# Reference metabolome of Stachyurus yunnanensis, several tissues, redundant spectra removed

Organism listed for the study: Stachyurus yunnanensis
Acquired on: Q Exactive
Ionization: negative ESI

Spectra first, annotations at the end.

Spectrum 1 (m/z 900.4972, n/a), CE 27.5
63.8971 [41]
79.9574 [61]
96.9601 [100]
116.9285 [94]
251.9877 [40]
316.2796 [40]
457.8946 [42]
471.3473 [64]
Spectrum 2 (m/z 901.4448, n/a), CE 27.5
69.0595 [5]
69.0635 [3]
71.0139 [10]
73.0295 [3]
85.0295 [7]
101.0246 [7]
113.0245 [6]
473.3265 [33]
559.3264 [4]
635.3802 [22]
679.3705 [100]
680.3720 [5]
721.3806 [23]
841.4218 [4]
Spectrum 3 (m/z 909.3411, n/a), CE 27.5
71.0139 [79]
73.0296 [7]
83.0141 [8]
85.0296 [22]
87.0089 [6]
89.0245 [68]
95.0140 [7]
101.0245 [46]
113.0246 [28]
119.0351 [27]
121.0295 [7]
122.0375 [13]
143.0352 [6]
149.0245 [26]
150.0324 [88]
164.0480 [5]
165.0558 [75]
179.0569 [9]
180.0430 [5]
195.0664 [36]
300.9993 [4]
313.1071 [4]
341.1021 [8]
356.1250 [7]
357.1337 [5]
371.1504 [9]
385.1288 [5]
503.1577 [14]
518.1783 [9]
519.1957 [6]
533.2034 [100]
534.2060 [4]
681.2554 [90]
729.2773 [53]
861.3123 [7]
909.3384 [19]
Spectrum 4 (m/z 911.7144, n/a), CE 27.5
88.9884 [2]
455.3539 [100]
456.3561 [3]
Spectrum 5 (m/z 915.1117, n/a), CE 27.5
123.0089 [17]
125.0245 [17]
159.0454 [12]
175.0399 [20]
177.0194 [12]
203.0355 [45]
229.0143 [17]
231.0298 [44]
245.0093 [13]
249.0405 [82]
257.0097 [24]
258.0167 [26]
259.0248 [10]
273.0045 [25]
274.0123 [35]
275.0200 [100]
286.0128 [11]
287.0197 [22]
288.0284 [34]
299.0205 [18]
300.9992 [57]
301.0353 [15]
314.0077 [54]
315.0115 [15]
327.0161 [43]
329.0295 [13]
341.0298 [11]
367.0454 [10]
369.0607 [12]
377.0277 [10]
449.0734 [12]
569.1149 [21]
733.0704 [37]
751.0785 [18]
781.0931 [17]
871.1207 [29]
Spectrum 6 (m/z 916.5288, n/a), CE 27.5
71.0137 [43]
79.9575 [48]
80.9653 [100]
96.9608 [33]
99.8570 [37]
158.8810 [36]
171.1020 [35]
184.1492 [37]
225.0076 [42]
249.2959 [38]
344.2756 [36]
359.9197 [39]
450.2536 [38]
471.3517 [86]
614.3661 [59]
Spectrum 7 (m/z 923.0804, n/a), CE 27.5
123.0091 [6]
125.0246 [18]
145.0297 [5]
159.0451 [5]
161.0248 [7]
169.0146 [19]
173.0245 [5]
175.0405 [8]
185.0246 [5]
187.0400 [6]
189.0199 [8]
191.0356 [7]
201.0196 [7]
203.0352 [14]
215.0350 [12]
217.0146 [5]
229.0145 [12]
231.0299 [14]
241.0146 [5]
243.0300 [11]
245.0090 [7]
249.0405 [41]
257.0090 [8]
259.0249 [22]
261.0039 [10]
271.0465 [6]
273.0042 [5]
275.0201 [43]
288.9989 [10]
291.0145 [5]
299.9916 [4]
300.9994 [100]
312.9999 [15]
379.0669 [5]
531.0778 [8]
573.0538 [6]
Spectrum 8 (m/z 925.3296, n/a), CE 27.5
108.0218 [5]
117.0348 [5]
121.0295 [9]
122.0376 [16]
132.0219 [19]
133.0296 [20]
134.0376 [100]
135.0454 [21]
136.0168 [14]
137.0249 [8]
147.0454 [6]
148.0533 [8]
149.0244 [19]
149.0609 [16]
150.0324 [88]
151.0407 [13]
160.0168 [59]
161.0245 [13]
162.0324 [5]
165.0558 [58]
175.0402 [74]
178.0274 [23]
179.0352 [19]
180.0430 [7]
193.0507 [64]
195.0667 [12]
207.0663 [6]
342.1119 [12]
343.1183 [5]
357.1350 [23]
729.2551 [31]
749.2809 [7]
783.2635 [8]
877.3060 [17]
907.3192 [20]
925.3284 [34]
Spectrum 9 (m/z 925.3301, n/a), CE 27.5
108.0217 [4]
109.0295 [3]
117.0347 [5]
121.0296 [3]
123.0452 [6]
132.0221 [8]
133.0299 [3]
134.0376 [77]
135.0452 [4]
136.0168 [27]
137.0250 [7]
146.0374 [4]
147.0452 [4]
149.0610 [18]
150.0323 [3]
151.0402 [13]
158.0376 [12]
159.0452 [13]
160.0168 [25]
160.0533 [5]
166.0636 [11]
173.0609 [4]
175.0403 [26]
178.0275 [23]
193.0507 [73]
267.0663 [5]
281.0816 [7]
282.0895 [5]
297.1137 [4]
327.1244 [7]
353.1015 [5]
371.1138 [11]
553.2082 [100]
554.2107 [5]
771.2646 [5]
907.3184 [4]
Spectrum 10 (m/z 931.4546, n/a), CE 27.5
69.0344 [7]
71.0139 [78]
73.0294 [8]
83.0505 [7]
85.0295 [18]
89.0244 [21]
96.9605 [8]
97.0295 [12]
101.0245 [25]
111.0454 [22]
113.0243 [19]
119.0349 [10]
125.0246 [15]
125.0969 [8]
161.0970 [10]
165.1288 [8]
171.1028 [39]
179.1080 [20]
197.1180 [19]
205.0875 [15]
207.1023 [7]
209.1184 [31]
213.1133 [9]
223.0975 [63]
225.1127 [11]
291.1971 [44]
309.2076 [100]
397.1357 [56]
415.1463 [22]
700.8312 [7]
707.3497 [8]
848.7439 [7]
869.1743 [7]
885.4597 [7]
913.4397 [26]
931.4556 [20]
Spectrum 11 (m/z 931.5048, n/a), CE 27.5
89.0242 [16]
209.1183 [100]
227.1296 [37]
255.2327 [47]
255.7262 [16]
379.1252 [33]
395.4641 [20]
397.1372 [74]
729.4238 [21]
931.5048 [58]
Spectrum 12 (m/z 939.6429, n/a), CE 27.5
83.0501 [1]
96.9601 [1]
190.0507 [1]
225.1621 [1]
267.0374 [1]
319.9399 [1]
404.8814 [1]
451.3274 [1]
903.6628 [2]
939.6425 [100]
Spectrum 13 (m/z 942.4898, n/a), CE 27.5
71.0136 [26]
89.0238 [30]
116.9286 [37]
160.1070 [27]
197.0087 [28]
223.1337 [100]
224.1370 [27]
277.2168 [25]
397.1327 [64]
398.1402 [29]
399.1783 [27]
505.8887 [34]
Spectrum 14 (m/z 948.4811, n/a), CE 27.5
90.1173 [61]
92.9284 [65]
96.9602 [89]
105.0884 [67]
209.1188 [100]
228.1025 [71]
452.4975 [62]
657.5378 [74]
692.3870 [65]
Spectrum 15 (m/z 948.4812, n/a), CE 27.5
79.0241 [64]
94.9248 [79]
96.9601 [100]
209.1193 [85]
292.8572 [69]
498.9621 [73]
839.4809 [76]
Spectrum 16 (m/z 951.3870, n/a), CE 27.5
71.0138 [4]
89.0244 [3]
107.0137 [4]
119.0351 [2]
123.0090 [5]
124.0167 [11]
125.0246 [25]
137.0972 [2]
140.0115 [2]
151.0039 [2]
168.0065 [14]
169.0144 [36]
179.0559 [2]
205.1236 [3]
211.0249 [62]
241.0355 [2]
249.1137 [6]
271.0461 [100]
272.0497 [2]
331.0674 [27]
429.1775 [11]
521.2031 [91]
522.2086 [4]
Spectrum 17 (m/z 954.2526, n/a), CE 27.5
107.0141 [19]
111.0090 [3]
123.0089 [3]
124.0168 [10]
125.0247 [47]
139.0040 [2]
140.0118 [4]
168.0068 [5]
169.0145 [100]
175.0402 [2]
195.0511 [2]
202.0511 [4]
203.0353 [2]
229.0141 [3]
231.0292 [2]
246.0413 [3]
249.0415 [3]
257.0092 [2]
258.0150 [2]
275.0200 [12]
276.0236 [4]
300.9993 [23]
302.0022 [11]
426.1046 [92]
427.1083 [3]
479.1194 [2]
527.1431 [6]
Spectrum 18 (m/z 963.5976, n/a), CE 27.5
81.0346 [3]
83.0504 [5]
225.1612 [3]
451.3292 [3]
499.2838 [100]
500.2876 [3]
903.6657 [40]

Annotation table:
1 (900.4972): Unknown.
2 (901.4448): C44H69O19-; most likely C42H66O17 as [M+CH3COO]-. No structure assigned. (p = 0.96).
Fragment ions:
- m/z 71.0139 C3H3O2-
- m/z 85.0295 C4H5O2-
- m/z 101.0246 C4H5O3-
- m/z 113.0245 C5H5O3-
- m/z 473.3265 C29H45O5-
- m/z 635.3802 C35H55O10-
- m/z 679.3705 C36H55O12-
- m/z 721.3806 C38H57O13- (loss of C6H12O6)
3 (909.3411): C43H57O21-; most likely C43H58O21 as [M-H]-. No structure assigned.
Fragment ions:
- m/z 71.0139 C3H3O2-
- m/z 73.0296 C3H5O2-
- m/z 83.0141 C4H3O2-
- m/z 85.0296 C4H5O2-
- m/z 87.0089 C3H3O3-
- m/z 89.0245 C3H5O3-
- m/z 95.0140 C5H3O2-
- m/z 101.0245 C4H5O3-
- m/z 113.0246 C5H5O3-
- m/z 119.0351 C4H7O4-
- m/z 121.0295 C7H5O2-
- m/z 122.0375 C7H6O2-•
- m/z 143.0352 C6H7O4-
- m/z 149.0245 C8H5O3-
- m/z 150.0324 C8H6O3-•
- m/z 165.0558 C9H9O3-
- m/z 179.0569 C6H11O6-
- m/z 195.0664 C10H11O4-
- m/z 357.1337 C20H21O6-
- m/z 371.1504 C21H23O6-
- m/z 385.1288 C21H21O7-
- m/z 503.1577 C25H27O11-
- m/z 519.1957 C19H35O16-
- m/z 533.2034 C27H33O11-
- m/z 681.2554 C36H41O13-
- m/z 729.2773 C37H45O15- (loss of C6H12O6)
- m/z 909.3384 C43H57O21- precursor
4 (911.7144): Composition C60H95O6-; not identified further. (p = 0.93).
Fragment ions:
- m/z 455.3539 C30H47O3-
5 (915.1117): C39H31O26-; most likely C39H32O26 as [M-H]-. No structure assigned.
Fragment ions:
- m/z 125.0245 C6H5O3-
- m/z 159.0454 C10H7O2-
- m/z 175.0399 C10H7O3-
- m/z 177.0194 C9H5O4-
- m/z 203.0355 C11H7O4-
- m/z 231.0298 C12H7O5-
- m/z 249.0405 C12H9O6-
- m/z 259.0248 C13H7O6-
- m/z 275.0200 C13H7O7-
- m/z 288.0284 C14H8O7-•
- m/z 301.0353 C15H9O7-
- m/z 329.0295 C16H9O8-
- m/z 341.0298 C17H9O8-
- m/z 367.0454 C19H11O8-
- m/z 369.0607 C19H13O8-
- m/z 449.0734 C20H17O12-
- m/z 733.0704 C34H21O19- (loss of C5H10O7)
- m/z 751.0785 C34H23O20- (loss of C5H8O6)
- m/z 871.1207 C38H31O24- (loss of CO2)
6 (916.5288): No annotation.
7 (923.0804): C40H27O26-; most likely C40H28O26 as [M-H]-. No structure assigned. Likely class: Tannins. (p = 0.93).
Fragment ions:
- m/z 125.0246 C6H5O3-
- m/z 145.0297 C9H5O2-
- m/z 159.0451 C10H7O2-
- m/z 161.0248 C9H5O3-
- m/z 169.0146 C7H5O5-
- m/z 175.0405 C10H7O3-
- m/z 187.0400 C11H7O3-
- m/z 191.0356 C10H7O4-
- m/z 203.0352 C11H7O4-
- m/z 215.0350 C12H7O4-
- m/z 231.0299 C12H7O5-
- m/z 243.0300 C13H7O5-
- m/z 249.0405 C12H9O6-
- m/z 259.0249 C13H7O6-
- m/z 271.0465 C11H11O8-
- m/z 275.0201 C13H7O7-
- m/z 291.0145 C13H7O8-
- m/z 379.0669 C17H15O10-
- m/z 531.0778 C24H19O14-
- m/z 573.0538 C25H17O16-
Structure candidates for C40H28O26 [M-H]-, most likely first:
- O=C(O)CC1C(=O)OC2C3COC(=O)c4cc(O)c(O)c(O)c4-c4c(cc(O)c(O)c4O)C(=O)OC2C(OC(=O)c2cc(O)c(O)c4c2C1C(=O)O4)C(OC(=O)c1cc(O)c(O)c(O)c1)O3, p=43%
- O=C(O)C1=C2c3c(C(=O)OC4C(OC(=O)c5cc(O)c(O)c(O)c5)OC5COC(=O)c6cc(O)c(O)c(O)c6-c6c(cc(O)c(O)c6O)C(=O)OC4C5O)cc(O)c(O)c3OC2(O)C(=O)C1, p=9%
- O=C(O)C1=C2c3cc(C(=O)OC4C(OC(=O)c5cc(O)c(O)c(O)c5)OC5COC(=O)c6cc(O)c(O)c(O)c6-c6c(cc(O)c(O)c6O)C(=O)OC4C5O)c(O)c(O)c3OC2(O)C(=O)C1, p=4%
- none of these, p=44%
8 (925.3296): No confident match or formula.
9 (925.3301): No confident match or formula.
10 (931.4546): C45H71O20-; most likely C45H72O20 as [M-H]-. No structure assigned.
Fragment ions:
- m/z 69.0344 C4H5O-
- m/z 71.0139 C3H3O2-
- m/z 73.0294 C3H5O2-
- m/z 83.0505 C5H7O-
- m/z 85.0295 C4H5O2-
- m/z 89.0244 C3H5O3-
- m/z 97.0295 C5H5O2-
- m/z 101.0245 C4H5O3-
- m/z 111.0454 C6H7O2-
- m/z 113.0243 C5H5O3-
- m/z 119.0349 C4H7O4-
- m/z 125.0246 C6H5O3-
- m/z 125.0969 C8H13O-
- m/z 161.0970 C11H13O-
- m/z 165.1288 C11H17O-
- m/z 171.1028 C9H15O3-
- m/z 179.1080 C11H15O2-
- m/z 197.1180 C11H17O3-
- m/z 205.0875 C12H13O3-
- m/z 207.1023 C12H15O3-
- m/z 209.1184 C12H17O3-
- m/z 213.1133 C11H17O4-
- m/z 223.0975 C12H15O4-
- m/z 225.1127 C12H17O4-
- m/z 291.1971 C18H27O3-
- m/z 309.2076 C18H29O4-
- m/z 397.1357 C15H25O12-
- m/z 415.1463 C15H27O13-
- m/z 707.3497 C33H55O16-
- m/z 931.4556 C45H71O20- precursor
11 (931.5048): Unknown.
12 (939.6429): Unknown.
13 (942.4898): No annotation.
14 (948.4811): No annotation.
15 (948.4812): Not annotated.
16 (951.3870): No annotation.
17 (954.2526): No annotation.
18 (963.5976): Unassigned.
